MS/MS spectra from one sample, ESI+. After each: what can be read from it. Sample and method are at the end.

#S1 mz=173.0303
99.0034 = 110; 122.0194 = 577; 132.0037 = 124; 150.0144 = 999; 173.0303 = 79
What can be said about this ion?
No annotation. Retention time: 7.3 min.

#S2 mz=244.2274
83.0857 = 56 [C6H11+]; 114.1279 = 49 [C7H16N+]; 128.1434 = 102 [C8H18N+]; 180.1748 = 34 [C12H22N+ (loss of C2H8O2)]; 198.2218 = 697 [C13H28N+ (loss of CH2O2)]; 226.1801 = 127; 244.2275 = 999 [C14H30NO2+ precursor]
What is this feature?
Ion C14H30NO2+, likely [M+H]+ of C14H29NO2; structure open. Retention time: 7.4 min.

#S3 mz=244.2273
83.0856 = 34 [C6H11+]; 100.0756 = 70 [C5H10NO+]; 128.1437 = 50 [C8H18N+]; 198.2219 = 687 [C13H28N+ (loss of CH2O2)]; 226.2172 = 323 [C14H28NO+ (loss of H2O)]; 244.2274 = 999 [C14H30NO2+ precursor]
Identity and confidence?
Ion C14H30NO2+, likely [M+H]+ of C14H29NO2; structure open. Retention time: 7.7 min.

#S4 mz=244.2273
86.0602 = 65 [C4H8NO+]; 100.0758 = 165 [C5H10NO+]; 198.2218 = 132 [C13H28N+ (loss of CH2O2)]; 226.2168 = 999 [C14H28NO+ (loss of H2O)]; 244.2275 = 549 [C14H30NO2+ precursor]
Best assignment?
Ion C14H30NO2+, likely [M+H]+ of C14H29NO2; structure open. Retention time: 7.6 min.

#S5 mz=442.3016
87.0442 = 958 [C4H7O2+]; 89.0599 = 999 [C4H9O2+]; 129.0914 = 47 [C7H13O2+]; 146.0965 = 67; 147.1017 = 380 [C7H15O3+]; 148.1122 = 225; 164.1073 = 79 [C10H14NO+]; 205.1438 = 157 [C10H21O4+]; 233.1387 = 45 [C11H21O5+]; 424.2706 = 136
Which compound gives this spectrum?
Ion formula C20H44NO9+; adduct and structure open. Retention time: 7.2 min.

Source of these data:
Mass spectrometer: Q Exactive
Method: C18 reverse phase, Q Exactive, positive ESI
Run type: blank
Dataset: Lab ETNP 2017 and 2018
Keywords: DOM, marine metabolomes
